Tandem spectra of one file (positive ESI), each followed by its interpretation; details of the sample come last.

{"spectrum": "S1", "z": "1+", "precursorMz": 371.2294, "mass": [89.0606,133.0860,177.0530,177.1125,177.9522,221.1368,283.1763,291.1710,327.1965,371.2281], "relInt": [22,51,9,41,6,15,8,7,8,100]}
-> Composition C16H35O9+; not identified further. (p = 0.94). Elutes at 2.6 min.
Peaks:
- 89.0606 C4H9O2+
- 133.0860 C6H13O3+
- 177.1125 C8H17O4+
- 221.1368 C10H21O5+
- 283.1763 C12H27O7+
- 371.2281 C16H35O9+ (precursor)

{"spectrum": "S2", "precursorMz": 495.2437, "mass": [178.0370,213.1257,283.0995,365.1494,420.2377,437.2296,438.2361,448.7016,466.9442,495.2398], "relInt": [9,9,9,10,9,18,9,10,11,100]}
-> No annotation. Elutes at 2.8 min.

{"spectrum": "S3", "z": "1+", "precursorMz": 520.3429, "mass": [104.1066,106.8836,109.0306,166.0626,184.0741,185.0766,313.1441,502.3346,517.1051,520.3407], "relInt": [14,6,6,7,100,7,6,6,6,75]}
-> Fragments are those of a lysophosphatidylcholine. Mass fits LPC 18:2, C26H50NO7P, as [M+H]+. Elutes at 5.7 min.
Peaks:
- 104.1066 C5H14NO+
- 166.0626 C5H13NO3P+
- 184.0741 C5H15NO4P+
- 520.3407 C26H51NO7P+ (precursor)

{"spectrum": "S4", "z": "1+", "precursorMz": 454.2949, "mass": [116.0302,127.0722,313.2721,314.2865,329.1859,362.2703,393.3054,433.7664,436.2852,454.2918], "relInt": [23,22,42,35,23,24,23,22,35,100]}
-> [M+H]+ of LPE 16:0, C21H44NO7P (rule-based lipid annotation). Elutes at 5.9 min.
Peaks:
- 313.2721 C19H37O3+
- 454.2918 C21H45NO7P+ (precursor)

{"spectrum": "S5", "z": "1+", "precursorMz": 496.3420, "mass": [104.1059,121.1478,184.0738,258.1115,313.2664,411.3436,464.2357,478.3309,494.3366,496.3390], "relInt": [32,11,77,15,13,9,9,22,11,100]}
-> Fragments are those of a lysophosphatidylcholine. Mass fits LPC 16:0, C24H50NO7P, as [M+H]+. Elutes at 5.9 min.
Peaks:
- 104.1059 C5H14NO+
- 184.0738 C5H15NO4P+
- 478.3309 C24H49NO6P+
- 496.3390 C24H51NO7P+ (precursor)

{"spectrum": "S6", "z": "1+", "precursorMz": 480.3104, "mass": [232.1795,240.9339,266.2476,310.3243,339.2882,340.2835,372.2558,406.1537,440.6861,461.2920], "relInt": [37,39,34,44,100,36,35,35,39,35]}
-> LPE 18:1, C23H46NO7P, [M+H]+; lysophosphatidylethanolamine by its class-specific fragments. Elutes at 5.9 min.
Peaks:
- 266.2476 C17H32NO+
- 339.2882 C21H39O3+
- 340.2835 C20H38NO3+

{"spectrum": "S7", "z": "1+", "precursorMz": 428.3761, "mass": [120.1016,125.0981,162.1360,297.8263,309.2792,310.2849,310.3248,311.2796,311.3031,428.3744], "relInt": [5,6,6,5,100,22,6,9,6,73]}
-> Composition C25H50NO4+; not identified further. (p = 0.97). Elutes at 6.2 min.
Peaks:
- 120.1016 C5H14NO2+
- 309.2792 C20H37O2+
- 428.3744 C25H50NO4+ (precursor)

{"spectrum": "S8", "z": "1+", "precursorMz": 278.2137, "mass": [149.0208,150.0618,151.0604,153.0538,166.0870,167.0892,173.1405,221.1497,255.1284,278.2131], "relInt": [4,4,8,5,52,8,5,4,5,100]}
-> 2-Ethylhexyl 4-(dimethylamino)benzoate, CCCCC(CC)COC(=O)c1ccc(N(C)C)cc1 or a close isomer (C17H27NO2, [M+H]+). Likely class: Benzene and substituted derivatives. (p = 0.95). Elutes at 7.3 min.
Ranked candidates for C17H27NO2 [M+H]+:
- 0.44 2-Ethylhexyl 4-(dimethylamino)benzoate, CCCCC(CC)COC(=O)c1ccc(N(C)C)cc1
- 0.15 Terbucarb, CNC(=O)Oc1c(C(C)(C)C)cc(C)cc1C(C)(C)C
- 0.06 octyl 4-(dimethylamino)benzoate, CCCCCCCCOC(=O)c1ccc(N(C)C)cc1
- 0.35 something else
Peaks:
- 166.0870 C9H12NO2+
- 278.2131 C17H28NO2+ (precursor)

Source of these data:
Organism: Homo sapiens
Acquired on: maXis
Study design: Skin molecules were sampled by swabbing the hands of volunteers and their mobile phones to test whether traces of a person can be detected on objects. Runs cover several hand samples per volunteer plus one phone sample.
Clinical group: healthy
Material: hand skin swab
Method: C18 reverse phase, ESI positive, maXis
Extract: ethanol-water (1:1)
Title: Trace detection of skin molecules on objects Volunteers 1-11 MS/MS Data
